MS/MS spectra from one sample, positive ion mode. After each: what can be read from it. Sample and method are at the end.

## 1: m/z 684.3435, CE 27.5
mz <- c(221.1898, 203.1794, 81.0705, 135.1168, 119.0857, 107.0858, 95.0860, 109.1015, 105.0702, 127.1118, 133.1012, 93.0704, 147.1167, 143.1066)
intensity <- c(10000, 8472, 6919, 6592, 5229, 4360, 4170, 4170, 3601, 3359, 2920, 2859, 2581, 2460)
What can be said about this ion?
Likely formula C30H50O16 ([M+NH4]+, ion C30H54NO16+).
Annotated peaks: 81.0705: C6H9+; 93.0704: C7H9+; 95.0860: C7H11+; 105.0702: C8H9+; 107.0858: C8H11+; 109.1015: C8H13+; 119.0857: C9H11+; 127.1118: C8H15O+; 133.1012: C10H13+; 135.1168: C10H15+; 143.1066: C8H15O2+; 147.1167: C11H15+; 203.1794: C15H23+; 221.1898: C15H25O+

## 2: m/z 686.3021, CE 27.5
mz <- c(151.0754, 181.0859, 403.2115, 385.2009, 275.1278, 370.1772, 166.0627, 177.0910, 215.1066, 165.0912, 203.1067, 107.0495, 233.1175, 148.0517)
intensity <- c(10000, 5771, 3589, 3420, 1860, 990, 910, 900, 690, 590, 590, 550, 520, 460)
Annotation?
Likely formula C32H44O15 ([M+NH4]+, ion C32H48NO15+). Likely class: Lignan glycosides.
Annotated peaks: 107.0495: C7H7O+; 151.0754: C9H11O2+; 165.0912: C10H13O2+; 177.0910: C11H13O2+; 181.0859: C10H13O3+; 203.1067: C13H15O2+; 215.1066: C14H15O2+; 233.1175: C14H17O3+; 275.1278: C16H19O4+; 385.2009: C23H29O5+; 403.2115: C23H31O6+

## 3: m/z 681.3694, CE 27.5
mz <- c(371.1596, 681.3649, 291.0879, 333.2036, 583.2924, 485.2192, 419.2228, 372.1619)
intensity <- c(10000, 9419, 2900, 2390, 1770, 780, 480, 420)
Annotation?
Not annotated.

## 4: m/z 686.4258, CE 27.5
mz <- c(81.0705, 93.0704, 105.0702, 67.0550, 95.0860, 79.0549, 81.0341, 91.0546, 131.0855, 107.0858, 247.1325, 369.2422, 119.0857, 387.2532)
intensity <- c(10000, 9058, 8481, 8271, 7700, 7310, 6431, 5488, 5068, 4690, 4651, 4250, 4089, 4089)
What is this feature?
Likely formula C39H56O9 ([M+NH4]+, ion C39H60NO9+).
Annotated peaks: 67.0550: C5H7+; 79.0549: C6H7+; 81.0341: C5H5O+; 81.0705: C6H9+; 91.0546: C7H7+; 93.0704: C7H9+; 95.0860: C7H11+; 105.0702: C8H9+; 107.0858: C8H11+; 119.0857: C9H11+; 131.0855: C10H11+; 247.1325: C15H19O3+; 369.2422: C24H33O3+; 387.2532: C24H35O4+

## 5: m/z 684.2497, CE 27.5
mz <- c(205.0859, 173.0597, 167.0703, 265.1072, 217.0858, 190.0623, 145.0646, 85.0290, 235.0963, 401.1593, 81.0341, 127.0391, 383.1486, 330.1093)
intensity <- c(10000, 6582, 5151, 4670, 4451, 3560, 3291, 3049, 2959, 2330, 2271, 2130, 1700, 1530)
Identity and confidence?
The ion is C31H42NO16+. Likely class: Lignan glycosides.
Annotated peaks: 81.0341: C5H5O+; 85.0290: C4H5O2+; 127.0391: C6H7O3+; 145.0646: C10H9O+; 167.0703: C9H11O3+; 173.0597: C11H9O2+; 190.0623: C11H10O3+•; 205.0859: C12H13O3+; 217.0858: C13H13O3+; 235.0963: C13H15O4+; 265.1072: C14H17O5+; 330.1093: C18H18O6+•; 383.1486: C22H23O6+; 401.1593: C22H25O7+

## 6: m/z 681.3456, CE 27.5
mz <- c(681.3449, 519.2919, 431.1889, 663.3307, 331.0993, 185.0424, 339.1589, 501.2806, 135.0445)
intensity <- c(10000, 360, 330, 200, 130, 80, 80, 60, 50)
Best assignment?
Likely formula C33H54O13 ([M+Na]+, ion C33H54NaO13+).
Annotated peaks: 135.0445: C8H7O2+; 185.0424: C6H10NaO5+; 331.0993: C12H20NaO9+; 339.1589: C21H23O4+; 431.1889: C18H32NaO10+; 519.2919: C27H44NaO8+; 681.3449: C33H54NaO13+ (precursor)

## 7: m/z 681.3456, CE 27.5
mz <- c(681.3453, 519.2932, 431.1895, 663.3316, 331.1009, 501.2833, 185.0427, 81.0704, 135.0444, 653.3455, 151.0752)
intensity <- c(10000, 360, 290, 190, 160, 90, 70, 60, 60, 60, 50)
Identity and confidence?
Likely formula C33H54O13 ([M+Na]+, ion C33H54NaO13+).
Annotated peaks: 81.0704: C6H9+; 135.0444: C8H7O2+; 151.0752: C9H11O2+; 185.0427: C6H10NaO5+; 331.1009: C12H20NaO9+; 431.1895: C18H32NaO10+; 501.2833: C27H42NaO7+; 519.2932: C27H44NaO8+; 681.3453: C33H54NaO13+ (precursor)

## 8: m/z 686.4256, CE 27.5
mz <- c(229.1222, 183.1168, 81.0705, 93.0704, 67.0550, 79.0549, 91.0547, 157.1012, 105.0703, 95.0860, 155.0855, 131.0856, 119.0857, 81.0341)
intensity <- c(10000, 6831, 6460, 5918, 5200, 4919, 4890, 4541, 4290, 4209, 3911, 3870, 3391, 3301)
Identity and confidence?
Likely formula C39H56O9 ([M+NH4]+, ion C39H60NO9+).
Annotated peaks: 67.0550: C5H7+; 79.0549: C6H7+; 81.0341: C5H5O+; 81.0705: C6H9+; 91.0547: C7H7+; 93.0704: C7H9+; 95.0860: C7H11+; 105.0703: C8H9+; 119.0857: C9H11+; 131.0856: C10H11+; 155.0855: C12H11+; 157.1012: C12H13+; 183.1168: C14H15+; 229.1222: C15H17O2+

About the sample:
Source given for the study: Rostellularia procumbens
Acquired on: Q Exactive
Data set: Reference metabolome of Rostellularia procumbens, several tissues, redundant spectra removed
